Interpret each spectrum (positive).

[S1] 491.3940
75.0443 30 C3H7O2+
81.0339 4 C5H5O+
82.9571 2
83.0856 6 C6H11+
85.1014 43 C6H13+
87.0443 19 C4H7O2+
89.0231 5 C3H5O3+
91.8646 2
93.0547 6 C3H9O3+
97.0285 100 C5H5O2+
97.1014 7 C7H13+
99.0440 5 C5H7O2+
99.1168 4
101.0599 7 C5H9O2+
103.0390 7 C4H7O3+
111.1166 5 C8H15+
115.0392 29 C5H7O3+
129.0546 5 C6H9O3+
133.0499 3
141.1635 5 C10H21+
145.0500 9 C6H9O4+
153.0547 44 C8H9O3+
155.0706 7 C8H11O3+
155.1195 3
157.0751 3
159.0650 4
171.0652 13 C8H11O4+
177.0754 3
189.0760 7 C8H13O5+
191.0912 15 C8H15O5+
207.0864 6 C8H15O6+
225.0970 11 C8H17O7+
Ion formula C27H55O7+; adduct and structure open. Elutes at 5.8 min.

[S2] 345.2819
79.0546 5 C6H7+
81.0701 31 C6H9+
83.0857 13 C6H11+
85.0650 5 C5H9O+
85.1013 2 C6H13+
92.0706 4
93.0700 4 C7H9+
95.0857 14 C7H11+
96.0593 2
97.0649 4 C6H9O+
97.1012 8 C7H13+
99.0804 3 C6H11O+
101.0419 10 C5H9S+
109.1013 8 C8H13+
111.1167 6 C8H15+
115.0579 3 C6H11S+
121.1012 4 C9H13+
123.1168 5 C9H15+
127.0572 4 C7H11S+
185.1166 3
223.1456 2
283.2456 3 C18H35S+ (loss of C2H6O2)
309.2611 5 C20H37S+ (loss of 2 H2O)
327.2720 11 C20H39OS+ (loss of H2O)
345.2823 100 precursor
C20H41O2S+ fits the precursor and fragments; [M+H]+ of C20H40O2S. Structure not assigned. Elutes at 5.8 min.

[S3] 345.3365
75.0443 100 C3H7O2+
83.0863 7 C6H11+
85.1012 40 C6H13+
93.0546 82 C3H9O3+
187.2011 5
Lipid MG O-18:0 (C21H44O3, [M+H]+); chains and positions are not fixed. Elutes at 6.0 min.

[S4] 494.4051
75.0442 25 C3H7O2+
81.0700 4 C6H9+
83.0858 6 C6H11+
85.1013 51 C6H13+
87.0443 16 C4H7O2+
89.0236 7 C3H5O3+
93.0549 10 C3H9O3+
97.0284 100 C5H5O2+
97.1012 9 C7H13+
99.1170 7 C7H15+
101.0595 5 C5H9O2+
103.0390 5 C4H7O3+
111.1171 6 C8H15+
115.0389 38 C5H7O3+
129.0545 5 C6H9O3+
133.0497 10 C5H9O4+
145.0498 12 C6H9O4+
153.0542 43 C8H9O3+
155.0700 10 C8H11O3+
171.0655 21 C8H11O4+
189.0760 10 C8H13O5+
191.0910 22 C8H15O5+
207.0866 13 C8H15O6+
225.0970 20 C8H17O7+
306.3197 5
423.3465 10 C26H47O4+ (loss of H9NO3)
471.0172 5
477.3803 19 C26H53O7+ (loss of NH3)
Ion C26H56NO7+, likely [M+NH4]+ of C26H52O7; structure open. Elutes at 6.1 min.
Structure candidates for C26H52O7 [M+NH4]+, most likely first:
- 0.11 CCCCCCCCCCCCCCCCCCOCC(O)COC1C(O)C(O)C(O)C1O (in silico)
- 0.03 CC(C)CCCCCCCCCCCCCCCOCC(O)COC1C(O)C(O)C(O)C1O (in silico)
- 0.86 other

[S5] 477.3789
75.0442 31 C3H7O2+
83.0857 6 C6H11+
85.1016 47 C6H13+
87.0443 22 C4H7O2+
87.9004 7
89.0234 9 C3H5O3+
93.0548 7 C3H9O3+
94.9246 6
97.0285 100 C5H5O2+
97.1013 11 C7H13+
103.0392 9 C4H7O3+
104.0533 6
111.1168 5 C8H15+
115.0391 38 C5H7O3+
124.8722 7
133.0497 8 C5H9O4+
137.9450 7
145.0494 16 C6H9O4+
153.0546 40 C8H9O3+
171.0653 24 C8H11O4+
189.0766 15 C8H13O5+
191.0918 21 C8H15O5+
225.0956 12
293.7578 6
Ion C26H53O7+, likely [M+H]+ of C26H52O7; structure open. Class: Glycerolipids. Elutes at 6.1 min.
Structure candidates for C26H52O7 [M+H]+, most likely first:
- 0.13 CCCCCCCCCCCCCCCCCCOCC(O)COC1C(O)C(O)C(O)C1O (in silico)
- 0.04 CCCCCCCCCCCCCCCCCCOCC(CO)OC1OCC(O)C(O)C1O
- 0.03 2-(2-hydroxy-3-octadecoxypropoxy)oxane-3,4,5-triol, CCCCCCCCCCCCCCCCCCOCC(O)COC1OCC(O)C(O)C1O
- 0.03 CC(C)CCCCCCCCCCCCCCCOCC(O)COC1C(O)C(O)C(O)C1O (in silico)
- 0.77 other

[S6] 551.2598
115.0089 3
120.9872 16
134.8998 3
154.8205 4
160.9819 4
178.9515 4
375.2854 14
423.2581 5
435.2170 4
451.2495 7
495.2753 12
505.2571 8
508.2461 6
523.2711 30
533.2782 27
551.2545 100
Unknown. Elutes at 6.2 min.

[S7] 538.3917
75.0444 60 C3H7O2+
83.0856 3
85.1014 44 C6H13+
93.0547 100 C3H9O3+
97.1012 3
99.1169 7 C7H15+
101.0232 4 C4H5O3+
103.0391 4
111.1168 2
113.1325 4 C8H17+
127.1483 3
141.0182 2
327.3250 3
345.3363 35 C21H45O3+ (loss of C6H11NO6)
Ion C27H56NO9+, likely [M+NH4]+ of C27H52O9; structure open. Elutes at 6.3 min.
Structure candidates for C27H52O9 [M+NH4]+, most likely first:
- 0.14 CCCCCCCCCCCCCCCCCCOCC(O)COC1OC(C(=O)O)C(O)C(O)C1O (in silico)
- 0.03 CCCCCCCCCCCCCCCCCCOCC(CO)OC1OC(C(=O)O)C(O)C(O)C1O (in silico)
- 0.83 other

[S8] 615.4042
81.0701 25 C6H9+
91.0544 23
93.0700 43 C7H9+
95.0855 39 C7H11+
105.0698 54 C8H9+
107.0855 96 C8H11+
109.1011 34 C8H13+
119.0855 100 C9H11+
121.1011 47 C9H13+
123.1167 18
131.0854 37 C10H11+
133.1013 74 C10H13+
135.0804 26 C9H11O+
135.1168 31 C10H15+
137.0963 21 C9H13O+
143.0854 26 C11H11+
145.1012 67 C11H13+
147.1169 100 C11H15+
153.0911 30 C9H13O2+
157.1013 69 C12H13+
159.1168 66 C12H15+
161.0958 22 C11H13O+
161.1323 22 C12H17+
169.1012 30 C13H13+
171.1168 67 C13H15+
173.1326 73 C13H17+
175.1118 18 C12H15O+
183.1169 30 C14H15+
185.1323 39 C14H17+
189.1267 23 C13H17O+
195.1165 21 C15H15+
197.1326 44 C15H17+
199.1483 18
209.1328 34 C16H17+
211.1480 25 C16H19+
223.1485 18 C17H19+
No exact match. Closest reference: Astaxanthin, CC(C=CC=C(C)C=CC1C(C)C(=O)C(=O)CC1(C)C)=CC=CC=C(C)C=CC=C(C)C=CC1C(C)C(=O)C(=O)CC1(C)C ([M+H]+ 597.3938), shifted by +18.0106 (+H2O). (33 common, 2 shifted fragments) That gives C40H55O5+. Suggests water added: a hydrated form, or a less dehydrated ion of the same compound. The formula is firmer than the structure. Elutes at 6.4 min.

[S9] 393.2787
79.0545 23 C6H7+
81.0700 55 C6H9+
91.0541 32 C7H7+
93.0699 83 C7H9+
95.0491 58 C6H7O+
95.0856 67 C7H11+
97.0648 13 C6H9O+
105.0699 90 C8H9+
107.0856 59 C8H11+
109.0649 14 C7H9O+
109.1013 20 C8H13+
117.0699 14 C9H9+
119.0855 100 C9H11+
121.0648 20 C8H9O+
121.1011 24 C9H13+
131.0855 31 C10H11+
133.1011 51 C10H13+
142.0776 17 C11H10+•
143.0855 38 C11H11+
144.0933 12 C11H12+•
145.1011 85 C11H13+
147.1166 42 C11H15+
157.1013 68 C12H13+
159.1169 49 C12H15+
161.0959 12 C11H13O+
169.1008 30 C13H13+
171.1167 28 C13H15+
173.1323 12 C13H17+
179.0858 12 C14H11+
181.1013 15 C14H13+
183.1166 24 C14H15+
195.1170 29 C15H15+ (loss of C12H22O2)
197.1321 28 C15H17+ (loss of C12H20O2)
209.1325 20 C16H17+ (loss of C11H20O2)
211.1484 11 C16H19+ (loss of C11H18O2)
223.1476 18 C17H19+ (loss of C10H18O2)
Ion C27H37O2+, likely [M+H]+ of C27H36O2; structure open. Elutes at 6.4 min.
Structure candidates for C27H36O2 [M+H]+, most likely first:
- 0.37 3-hydroxy-10'-apo-alpha-carotenal, CC(C=CC=O)=CC=CC=C(C)C=CC=C(C)C=CC1C(C)=CC(O)CC1(C)C
- 0.63 other

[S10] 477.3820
75.0443 33 C3H7O2+
83.0493 4
85.1013 37 C6H13+
87.0441 17 C4H7O2+
89.0233 4
93.0546 5 C3H9O3+
97.0284 100 C5H5O2+
103.0392 4 C4H7O3+
115.0390 30 C5H7O3+
129.0543 4 C6H9O3+
133.0496 9 C5H9O4+
145.0497 5 C6H9O4+
153.0548 34 C8H9O3+
155.0703 5 C8H11O3+
171.0650 12 C8H11O4+
184.1420 4
189.0758 7 C8H13O5+
191.0920 8 C8H15O5+
225.0967 4
450.2645 4
456.0251 3
Ion C26H53O7+, likely [M+H]+ of C26H52O7; structure open. Elutes at 6.5 min.
Structure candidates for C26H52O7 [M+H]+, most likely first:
- 0.13 CCCCCCCCCCCCCCCCCCOCC(O)COC1C(O)C(O)C(O)C1O (in silico)
- 0.04 CCCCCCCCCCCCCCCCCCOCC(CO)OC1OCC(O)C(O)C1O
- 0.03 2-(2-hydroxy-3-octadecoxypropoxy)oxane-3,4,5-triol, CCCCCCCCCCCCCCCCCCOCC(O)COC1OCC(O)C(O)C1O
- 0.03 CC(C)CCCCCCCCCCCCCCCOCC(O)COC1C(O)C(O)C(O)C1O (in silico)
- 0.77 other

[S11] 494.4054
75.0443 36 C3H7O2+
84.9558 4
84.9615 3
85.0284 5 C4H5O2+
85.1012 34 C6H13+
87.0442 24 C4H7O2+
89.0232 10 C3H5O3+
93.0547 10 C3H9O3+
97.0284 100 C5H5O2+
99.0437 5 C5H7O2+
99.1167 3
101.0595 4
103.0388 7 C4H7O3+
115.0387 27 C5H7O3+
129.0542 7 C6H9O3+
133.0494 18 C5H9O4+
145.0501 5 C6H9O4+
153.0546 37 C8H9O3+
155.0702 8 C8H11O3+
157.1746 3
171.0654 16 C8H11O4+
189.0757 23 C8H13O5+
191.0913 27 C8H15O5+
207.0863 12 C8H15O6+
225.0973 15 C8H17O7+
309.3144 4
423.3517 4
477.3792 9 C26H53O7+ (loss of NH3)
Ion C26H56NO7+, likely [M+NH4]+ of C26H52O7; structure open. Elutes at 6.5 min.
Structure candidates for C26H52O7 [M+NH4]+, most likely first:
- 0.11 CCCCCCCCCCCCCCCCCCOCC(O)COC1C(O)C(O)C(O)C1O (in silico)
- 0.03 CC(C)CCCCCCCCCCCCCCCOCC(O)COC1C(O)C(O)C(O)C1O (in silico)
- 0.86 other

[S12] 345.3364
75.0443 100 C3H7O2+
81.0703 6 C6H9+
83.0857 7 C6H11+
85.1014 42 C6H13+
93.0547 85 C3H9O3+
95.0855 4 C7H11+
97.1012 8 C7H13+
111.1166 4
123.1168 4
177.8522 4
Tentative: MG O-18:0 (C21H44O3, [M+H]+). The spectrum gives chain length, not branching or attachment site. Elutes at 6.7 min.

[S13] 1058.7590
75.0444 65 C3H7O2+
85.1014 19 C6H13+
93.0547 100 C3H9O3+
132.8252 6
288.0839 7
345.3365 96 C21H45O3+
629.5104 6
722.7634 7
775.6483 8
Ion C54H108NO18+, likely [2M+NH4]+ of C27H52O9; structure open. Another ion of the same compound would help confirm this. Elutes at 6.7 min.

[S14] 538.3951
75.0443 69 C3H7O2+
83.0855 2
85.1013 21 C6H13+
93.0547 100 C3H9O3+
99.1169 4
101.0233 4
103.0392 2
141.0184 3
327.3267 2
345.3362 26 C21H45O3+ (loss of C6H11NO6)
Ion C27H56NO9+, likely [M+NH4]+ of C27H52O9; structure open. Class: Organooxygen compounds. Elutes at 6.8 min.
Structure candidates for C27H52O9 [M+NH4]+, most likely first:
- 0.14 CCCCCCCCCCCCCCCCCCOCC(O)COC1OC(C(=O)O)C(O)C(O)C1O (in silico)
- 0.03 CCCCCCCCCCCCCCCCCCOCC(CO)OC1OC(C(=O)O)C(O)C(O)C1O (in silico)
- 0.83 other

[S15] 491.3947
75.0443 32 C3H7O2+
77.0600 4
83.0856 7 C6H11+
85.0282 3
85.1013 42 C6H13+
87.0441 20 C4H7O2+
89.0235 6 C3H5O3+
91.8702 4
93.0548 6 C3H9O3+
95.0854 4
97.0285 100 C5H5O2+
97.1014 7 C7H13+
99.1174 4 C7H15+
101.0596 4 C5H9O2+
103.0390 8 C4H7O3+
111.1172 8 C8H15+
115.0391 30 C5H7O3+
133.0494 6 C5H9O4+
145.0497 4 C6H9O4+
153.0546 39 C8H9O3+
155.0704 6 C8H11O3+
171.0649 11 C8H11O4+
189.0764 8 C8H13O5+
191.0910 19 C8H15O5+
207.0870 5 C8H15O6+
225.0964 5 C8H17O7+
437.3619 4 C27H49O4+ (loss of 3 H2O)
Ion C27H55O7+, likely [M+H]+ of C27H54O7; structure open. Elutes at 6.8 min.
Structure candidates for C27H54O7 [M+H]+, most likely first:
- 0.08 CCCCCCCCC(C)CCCCCCCCCOCC(O)COC1C(O)C(O)C(O)C1O (in silico)
- 0.04 CCCCCCCCCCCCCCCCCCCOCC(CO)OC1OCC(O)C(O)C1O
- 0.03 CCCCCCCCCCCCCCCCCCCOCC(O)COC1C(O)C(O)C(O)C1O (in silico)
- 0.85 other

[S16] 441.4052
83.0857 9 C6H11+
86.0965 62 C5H12N+
100.1121 3
118.1226 100 C6H16NO+
128.1068 5 C7H14NO+
213.1962 2
296.2946 3
423.3943 23 C26H51N2O2+ (loss of H2O)
Ion C26H53N2O3+, likely [M+H]+ of C26H52N2O3; structure open. Elutes at 6.9 min.

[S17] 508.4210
75.0443 23 C3H7O2+
83.0858 5 C6H11+
85.1013 41 C6H13+
87.0440 22 C4H7O2+
89.0235 10 C3H5O3+
93.0547 9 C3H9O3+
97.0284 100 C5H5O2+
97.1012 13 C7H13+
99.0438 7 C5H7O2+
101.0590 6 C5H9O2+
103.0388 6 C4H7O3+
115.0390 31 C5H7O3+
122.9253 5
133.0498 12 C5H9O4+
153.0547 40 C8H9O3+
171.0650 14 C8H11O4+
173.0803 5 C8H13O4+
189.0762 12 C8H13O5+
191.0911 29 C8H15O5+
207.0873 11 C8H15O6+
225.0962 16 C8H17O7+
232.8889 4
324.2159 5
341.3420 7 C22H45O2+ (loss of C5H13NO5)
437.3622 5 C27H49O4+ (loss of H9NO3)
491.3948 13 C27H55O7+ (loss of NH3)
497.3791 5
Ion C27H58NO7+, likely [M+NH4]+ of C27H54O7; structure open. Elutes at 6.9 min.

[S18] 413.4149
79.0551 3
81.0701 28 C6H9+
83.0857 30 C6H11+
85.1015 5 C6H13+
91.0546 4
93.0698 15 C7H9+
95.0856 60 C7H11+
97.1012 23 C7H13+
105.0702 4 C8H9+
107.0855 27 C8H11+
109.1012 59 C8H13+
111.1166 18 C8H15+
117.0292 3
119.0864 3
121.1010 43 C9H13+
123.1167 36 C9H15+
125.1326 7 C9H17+
133.1013 6 C10H13+
135.1167 32 C10H15+
137.1331 14 C10H17+
139.1480 3
147.1177 5 C11H15+
149.1324 57 C11H17+
151.1483 5 C11H19+
163.1481 100 C12H19+
175.1490 3
177.1637 32 C13H21+
189.1652 3
191.1793 48 C14H23+
331.3380 6
343.3372 4
357.3552 5
413.4164 100 precursor
Ion formula C30H53+; adduct and structure open. Elutes at 7.1 min.

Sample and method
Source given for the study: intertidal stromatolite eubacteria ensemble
MS platform: Q Exactive
Preparation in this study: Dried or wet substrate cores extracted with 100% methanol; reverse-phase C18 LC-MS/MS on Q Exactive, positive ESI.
Setting: Middle of pool
Extract: methanol (100%)
Core depth: top
Method: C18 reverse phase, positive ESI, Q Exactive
Time: day 2
Material: stromatolite substrate core
Study: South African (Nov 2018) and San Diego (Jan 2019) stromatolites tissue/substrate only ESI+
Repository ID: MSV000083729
